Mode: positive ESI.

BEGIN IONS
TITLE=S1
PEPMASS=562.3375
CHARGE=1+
526.3173 100 C31H44NO6+ loss of 2 H2O
264.1234 100 C14H18NO4+
544.3253 70
234.1129 65 C13H16NO3+
236.1288 28 C13H18NO3+
562.3361 24 C31H48NO8+ precursor
222.1128 22 C12H16NO3+
470.2910 22 C28H40NO5+ loss of C3H8O3
308.1496 19 C16H22NO5+
107.0856 18 C8H11+
END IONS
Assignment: Ion formula C31H48NO8+; adduct and structure open. (p = 0.97). RT = 601 s.
Candidates for C31H47NO8 [M+H]+, with the chance of each: COc1cc2c(OC)c(c1)C(OC)C(C)CC(OC)C(OC)C(C)C=C(C)C(O)C(OC)C=CC=C(C)C(=O)N2: 6%; 3'-Deoxytalopiericidin A1, CC=C(C)C(O)C(C)C=C(C)C=CCC(C)=CCc1nc(OC)c(OC)c(OC2OC(C)C(O)C(O)C2O)c1C: 6%; none of these: 88%

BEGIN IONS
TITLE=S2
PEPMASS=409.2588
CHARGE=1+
109.1014 100 C8H13+
83.0857 66 C6H11+
111.0805 45 C7H11O+
107.0857 30 C8H11+
121.1014 28
129.0910 28 C7H13O2+
81.0701 27 C6H9+
93.0700 25 C7H9+
105.0700 23 C8H9+
133.1011 22
END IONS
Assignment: C23H37O6+; most likely C23H36O6 as [M+H]+. No structure assigned. (p = 0.84). RT = 542 s

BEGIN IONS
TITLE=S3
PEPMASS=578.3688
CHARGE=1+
104.1071 100 C5H14NO+
578.3698 41 C32H52NO8+ precursor
560.3586 24 C32H50NO7+ loss of H2O
132.1021 21 C6H14NO2+
86.0966 4 C5H12N+
END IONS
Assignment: Ion formula probably C32H52NO8+. (p = 0.52). RT = 528 s

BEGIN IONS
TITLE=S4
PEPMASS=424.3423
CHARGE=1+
109.1013 100 C8H13+
143.1068 98 C8H15O2+
133.1012 57
107.0856 51 C8H11+
125.0962 49 C8H13O+
135.1169 34 C10H15+
195.1229 33
119.0856 32 C9H11+
147.1169 31 C11H15+
127.1119 31 C8H15O+
END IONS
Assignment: Ion formula C25H46NO4+; adduct and structure open. This ion alone may not settle the call. (p = 0.95). RT = 625 s

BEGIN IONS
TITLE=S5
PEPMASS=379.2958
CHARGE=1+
114.0915 100 C6H12NO+
175.1080 59 C7H15N2O3+
131.1181 34 C6H15N2O+
95.0856 30 C7H11+
379.2954 29 C22H39N2O3+ precursor
81.0702 29 C6H9+
109.1013 24 C8H13+
149.1328 18 C11H17+
107.0857 14 C8H11+
137.1326 14 C10H17+
END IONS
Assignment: C22H39N2O3+; most likely C22H38N2O3 as [M+H]+. No structure assigned. (p = 0.91). RT = 485 s

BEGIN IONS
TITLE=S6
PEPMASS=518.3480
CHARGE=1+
518.3491 100 C30H48NO6+ precursor
500.3378 27 C30H46NO5+ loss of H2O
111.0442 22 C6H7O2+
219.1018 15 C13H15O3+
405.1829 12
107.0857 11 C8H11+
133.1012 11
91.0544 10 C7H7+
119.0856 10 C9H11+
153.0553 10 C8H9O3+
END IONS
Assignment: Ion formula C30H48NO6+; adduct and structure open. (p = 0.98). RT = 487 s

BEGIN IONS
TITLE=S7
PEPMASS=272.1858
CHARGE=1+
195.1382 100 C12H19O2+ loss of C2H7NO2
255.1593 63 C14H23O4+ loss of NH3
254.2481 10
109.1013 8 C8H13+
139.0755 7 C8H11O2+
151.1483 6 C11H19+
149.1326 5 C11H17+
167.1433 4 C11H19O+
137.0962 4
END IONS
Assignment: Ion formula C14H26NO4+; adduct and structure open. (p = 1.00). RT = 502 s

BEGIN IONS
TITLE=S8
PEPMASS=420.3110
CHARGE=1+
402.3011 100 C25H40NO3+ loss of H2O
96.0809 99 C6H10N+
94.0653 73 C6H8N+
420.3161 49 C25H42NO4+ precursor
384.2902 34 C25H38NO2+ loss of 2 H2O
385.2019 24
93.0700 20 C7H9+
150.1278 20 C10H16N+
205.1225 20 C13H17O2+
79.0545 20 C6H7+
END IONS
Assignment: Ion formula C25H42NO4+; adduct and structure open. (p = 1.00). RT = 517 s

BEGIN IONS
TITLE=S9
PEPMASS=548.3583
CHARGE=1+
104.1071 100 C5H14NO+
548.3587 54 C31H50NO7+ precursor
132.1021 18 C6H14NO2+
86.0966 4
END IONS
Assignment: Ion formula probably C31H50NO7+. This ion alone may not settle the call. (p = 0.60). RT = 578 s

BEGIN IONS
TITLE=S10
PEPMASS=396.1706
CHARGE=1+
343.1671 100
379.1438 64 C18H29Cl2O4+ loss of NH3
297.1617 58 C17H26ClO2+ loss of CH6ClNO2
271.1693 53
325.1566 47
205.1224 44 C13H17O2+
261.1850 41 C17H25O2+
289.1799 38
107.0856 37 C8H11+
243.1746 35 C17H23O+
END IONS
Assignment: Ion formula C18H32Cl2NO4+; adduct and structure open. (p = 0.91). RT = 603 s

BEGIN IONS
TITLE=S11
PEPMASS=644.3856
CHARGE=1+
285.2427 100 C17H33O3+
102.0550 46
303.2532 30 C17H35O4+
211.2058 19 C14H27O+
95.0856 18 C7H11+
644.3938 14
109.1013 14 C8H13+
84.0446 10
85.0286 10 C4H5O2+
81.0701 10 C6H9+
END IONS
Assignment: Ion formula C29H58NO14+; adduct and structure open. Likely class: Glycerolipids. (p = 0.99). RT = 566 s

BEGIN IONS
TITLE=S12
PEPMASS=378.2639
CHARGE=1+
91.0543 100 C7H7+
131.0856 97 C10H11+
81.0701 88 C6H9+
117.0699 84 C9H9+
93.0700 80 C7H9+
105.0700 77 C8H9+
119.0856 77 C9H11+
143.0857 72 C11H11+
145.1013 66
79.0545 65 C6H7+
END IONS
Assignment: Ion formula C22H36NO4+; adduct and structure open. (p = 1.00). RT = 593 s

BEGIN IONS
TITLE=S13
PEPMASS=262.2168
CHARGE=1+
203.1798 100 C15H23+ loss of C2H5NO
262.2168 72 C17H28NO+ precursor
121.1013 21
107.0857 17 C8H11+
133.1013 16
147.1171 16 C11H15+
95.0857 14 C7H11+
109.1013 11 C8H13+
93.0700 11 C7H9+
119.0857 9 C9H11+
END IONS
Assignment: Ion formula C17H28NO+; adduct and structure open. (p = 0.98). RT = 499 s

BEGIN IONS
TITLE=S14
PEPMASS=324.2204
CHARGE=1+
306.2101 100 C15H32NO3S+ loss of H2O
124.0064 65 C2H6NO3S+
95.0856 18 C7H11+
324.2192 18 C15H34NO4S+ precursor
81.0701 14 C6H9+
109.1013 13 C8H13+
224.2375 11 C15H30N+ loss of H4O4S
289.1799 9
105.9958 9 C2H4NO2S+
307.1904 9
END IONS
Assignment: C15H34NO4S+; most likely C15H33NO4S as [M+H]+. No structure assigned. Likely class: Organic sulfonic acids and derivatives. (p = 0.96). RT = 522 s.
Candidates for C15H33NO4S [M+H]+, with the chance of each: CCCCCCCCCCCCC(O)C(N)CS(=O)(=O)O (in silico): 13%; CC(C)CCCCCCCCCC(O)C(N)CS(=O)(=O)O (in silico): 3%; none of these: 84%

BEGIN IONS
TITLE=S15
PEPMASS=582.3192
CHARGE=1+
184.0735 100 C5H15NO4P+
104.1071 88 C5H14NO+
86.0966 22 C5H12N+
582.3195 15 C30H49NO8P+ precursor
124.9999 8 C2H6O4P+
564.3081 5 C30H47NO7P+ loss of H2O
89.0599 5
133.0859 3
END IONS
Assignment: Ion formula probably C30H49NO8P+. Likely class: Glycerophospholipids. (p = 0.76). RT = 527 s

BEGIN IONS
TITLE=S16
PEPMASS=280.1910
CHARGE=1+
139.1119 100 C9H15O+
156.1385 83 C9H18NO+
125.0598 15 C7H9O2+
262.1518 10
234.1573 8
231.1386 3
END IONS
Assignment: Ion formula C16H26NO3+; adduct and structure open. (p = 1.00). RT = 590 s

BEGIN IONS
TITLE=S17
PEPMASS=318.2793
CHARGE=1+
318.2794 100 C21H36NO+ precursor
100.0757 30 C5H10NO+
138.1278 17 C9H16N+
84.0809 7 C5H10N+
300.2686 5 C21H34N+ loss of H2O
206.1904 5 C14H24N+
260.2376 3 C18H30N+ loss of C3H6O
164.1434 3 C11H18N+
151.1357 3
301.1795 2
END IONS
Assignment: Ion formula C21H36NO+; adduct and structure open. (p = 0.99). RT = 538 s

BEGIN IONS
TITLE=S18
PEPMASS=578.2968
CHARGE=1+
95.0857 100 C7H11+
105.0700 83 C8H9+
119.0857 74 C9H11+
81.0702 73 C6H9+
131.0858 73 C10H11+
91.0543 68 C7H7+
147.0807 65 C10H11O+
79.0546 63 C6H7+
121.0649 57 C8H9O+
133.0651 55 C9H9O+
END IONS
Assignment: C30H44NO10+; most likely C30H40O10 as [M+NH4]+. No structure assigned. (p = 0.96). RT = 476 s

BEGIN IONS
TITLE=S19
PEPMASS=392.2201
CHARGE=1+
343.1671 100 C18H28ClO4+ loss of CH7NO
325.1565 48 C18H26ClO3+ loss of CH9NO2
271.1695 36
233.1173 29
205.1225 26 C13H17O2+
187.1119 23 C13H15O+
243.1745 23 C17H23O+
107.0856 19 C8H11+
297.1614 19 C17H26ClO2+ loss of C2H9NO3
289.1801 18
END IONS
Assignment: Ion formula C19H35ClNO5+; adduct and structure open. (p = 0.91). RT = 581 s

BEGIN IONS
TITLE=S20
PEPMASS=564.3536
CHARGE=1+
564.3536 100 C31H50NO8+ precursor
546.3427 40 C31H48NO7+ loss of H2O
156.1021 38 C8H14NO2+
84.0810 13 C5H10N+
110.0965 9 C7H12N+
138.0914 9 C8H12NO+
528.3321 7 C31H46NO6+ loss of 2 H2O
82.0654 4 C5H8N+
248.1281 4 C14H18NO3+
95.0857 4 C7H11+
END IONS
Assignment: Ion formula C31H50NO8+; adduct and structure open. (p = 0.98). RT = 526 s

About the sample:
Source given for the study: Ocean Environmental Samples
Instrument: Q Exactive
Study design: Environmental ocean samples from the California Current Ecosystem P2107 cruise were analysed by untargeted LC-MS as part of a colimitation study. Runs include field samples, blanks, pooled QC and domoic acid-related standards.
This injection: method: Q Exactive
Study: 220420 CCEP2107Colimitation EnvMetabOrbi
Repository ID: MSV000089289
